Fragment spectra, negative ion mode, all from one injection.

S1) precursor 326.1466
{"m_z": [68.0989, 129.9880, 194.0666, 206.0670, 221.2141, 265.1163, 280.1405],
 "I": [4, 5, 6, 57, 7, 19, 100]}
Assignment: Composition C13H20N5O5-; not identified further.
Annotated peaks: 280.1405: C12H18N5O3-

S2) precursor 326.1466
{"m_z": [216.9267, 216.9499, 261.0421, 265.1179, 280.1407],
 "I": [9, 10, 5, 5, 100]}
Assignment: Composition C13H20N5O5-; not identified further.
Annotated peaks: 280.1407: C12H18N5O3-

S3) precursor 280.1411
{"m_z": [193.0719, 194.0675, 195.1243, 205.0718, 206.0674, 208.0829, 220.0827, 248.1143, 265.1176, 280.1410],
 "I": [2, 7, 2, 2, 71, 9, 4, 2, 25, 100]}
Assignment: C12H18N5O3-; most likely C12H19N5O3 as [M-H]-. No structure assigned.
Ranked candidates for C12H19N5O3 [M-H]-: Caffeine, 8-((3-methoxypropyl)amino)-, COCCCNc1nc2c(c(=O)n(C)c(=O)n2C)n1C 0.49; CCC(CO)Nc1nc2c(c(=O)n(C)c(=O)n2C)n1C 0.04; not listed 0.47
Annotated peaks: 194.0675: C7H8N5O2-; 206.0674: C8H8N5O2-; 265.1176: C11H15N5O3-•; 280.1410: C12H18N5O3- (precursor)

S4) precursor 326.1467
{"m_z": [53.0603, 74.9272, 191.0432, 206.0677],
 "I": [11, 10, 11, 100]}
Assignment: Composition C13H20N5O5-; not identified further. This ion alone may not settle the call.
Annotated peaks: 206.0677: C8H8N5O2-

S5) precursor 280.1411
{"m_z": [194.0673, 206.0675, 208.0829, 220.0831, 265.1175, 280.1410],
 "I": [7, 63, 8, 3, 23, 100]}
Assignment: C12H18N5O3-; most likely C12H19N5O3 as [M-H]-. No structure assigned. Likely class: Imidazopyrimidines.
Ranked candidates for C12H19N5O3 [M-H]-: Caffeine, 8-((3-methoxypropyl)amino)-, COCCCNc1nc2c(c(=O)n(C)c(=O)n2C)n1C 0.49; CCC(CO)Nc1nc2c(c(=O)n(C)c(=O)n2C)n1C 0.04; not listed 0.47
Annotated peaks: 206.0675: C8H8N5O2-; 220.0831: C9H10N5O2-; 265.1175: C11H15N5O3-•; 280.1410: C12H18N5O3- (precursor)

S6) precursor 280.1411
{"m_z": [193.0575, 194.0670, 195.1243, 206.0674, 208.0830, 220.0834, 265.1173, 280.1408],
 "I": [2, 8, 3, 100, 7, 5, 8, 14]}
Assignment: C12H18N5O3-; most likely C12H19N5O3 as [M-H]-. No structure assigned.
Ranked candidates for C12H19N5O3 [M-H]-: Caffeine, 8-((3-methoxypropyl)amino)-, COCCCNc1nc2c(c(=O)n(C)c(=O)n2C)n1C 0.49; CCC(CO)Nc1nc2c(c(=O)n(C)c(=O)n2C)n1C 0.04; not listed 0.47
Annotated peaks: 206.0674: C8H8N5O2-; 208.0830: C8H10N5O2-; 220.0834: C9H10N5O2-; 280.1408: C12H18N5O3- (precursor)

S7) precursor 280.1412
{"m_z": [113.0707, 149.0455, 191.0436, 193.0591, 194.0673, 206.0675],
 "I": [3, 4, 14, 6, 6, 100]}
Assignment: C12H18N5O3-; most likely C12H19N5O3 as [M-H]-. No structure assigned.
Ranked candidates for C12H19N5O3 [M-H]-: Caffeine, 8-((3-methoxypropyl)amino)-, COCCCNc1nc2c(c(=O)n(C)c(=O)n2C)n1C 0.18; CCC(CO)Nc1nc2c(c(=O)n(C)c(=O)n2C)n1C 0.03; not listed 0.79
Annotated peaks: 206.0675: C8H8N5O2-

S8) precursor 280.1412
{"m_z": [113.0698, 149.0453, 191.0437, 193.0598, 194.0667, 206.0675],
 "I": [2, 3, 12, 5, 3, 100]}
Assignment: C12H18N5O3-; most likely C12H19N5O3 as [M-H]-. No structure assigned.
Ranked candidates for C12H19N5O3 [M-H]-: Caffeine, 8-((3-methoxypropyl)amino)-, COCCCNc1nc2c(c(=O)n(C)c(=O)n2C)n1C 0.18; CCC(CO)Nc1nc2c(c(=O)n(C)c(=O)n2C)n1C 0.03; not listed 0.79
Annotated peaks: 206.0675: C8H8N5O2-

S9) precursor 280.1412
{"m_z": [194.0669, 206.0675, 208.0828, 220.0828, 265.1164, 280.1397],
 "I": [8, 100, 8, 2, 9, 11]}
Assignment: C12H18N5O3-; most likely C12H19N5O3 as [M-H]-. No structure assigned.
Ranked candidates for C12H19N5O3 [M-H]-: Caffeine, 8-((3-methoxypropyl)amino)-, COCCCNc1nc2c(c(=O)n(C)c(=O)n2C)n1C 0.49; CCC(CO)Nc1nc2c(c(=O)n(C)c(=O)n2C)n1C 0.04; not listed 0.47
Annotated peaks: 206.0675: C8H8N5O2-; 280.1397: C12H18N5O3- (precursor)

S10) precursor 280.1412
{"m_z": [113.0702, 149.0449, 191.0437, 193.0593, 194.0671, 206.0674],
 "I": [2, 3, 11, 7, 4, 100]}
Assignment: C12H18N5O3-; most likely C12H19N5O3 as [M-H]-. No structure assigned. Likely class: Imidazopyrimidines.
Ranked candidates for C12H19N5O3 [M-H]-: Caffeine, 8-((3-methoxypropyl)amino)-, COCCCNc1nc2c(c(=O)n(C)c(=O)n2C)n1C 0.18; CCC(CO)Nc1nc2c(c(=O)n(C)c(=O)n2C)n1C 0.03; not listed 0.79
Annotated peaks: 206.0674: C8H8N5O2-

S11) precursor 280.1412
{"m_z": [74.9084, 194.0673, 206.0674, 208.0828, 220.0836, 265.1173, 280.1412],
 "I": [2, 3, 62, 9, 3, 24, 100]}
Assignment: C12H18N5O3-; most likely C12H19N5O3 as [M-H]-. No structure assigned. Likely class: Imidazopyrimidines.
Ranked candidates for C12H19N5O3 [M-H]-: Caffeine, 8-((3-methoxypropyl)amino)-, COCCCNc1nc2c(c(=O)n(C)c(=O)n2C)n1C 0.49; CCC(CO)Nc1nc2c(c(=O)n(C)c(=O)n2C)n1C 0.04; not listed 0.47
Annotated peaks: 206.0674: C8H8N5O2-; 220.0836: C9H10N5O2-; 265.1173: C11H15N5O3-•; 280.1412: C12H18N5O3- (precursor)

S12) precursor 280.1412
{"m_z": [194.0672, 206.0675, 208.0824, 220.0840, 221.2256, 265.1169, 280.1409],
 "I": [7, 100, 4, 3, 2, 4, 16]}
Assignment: C12H18N5O3-; most likely C12H19N5O3 as [M-H]-. No structure assigned.
Ranked candidates for C12H19N5O3 [M-H]-: Caffeine, 8-((3-methoxypropyl)amino)-, COCCCNc1nc2c(c(=O)n(C)c(=O)n2C)n1C 0.49; CCC(CO)Nc1nc2c(c(=O)n(C)c(=O)n2C)n1C 0.04; not listed 0.47
Annotated peaks: 206.0675: C8H8N5O2-; 280.1409: C12H18N5O3- (precursor)
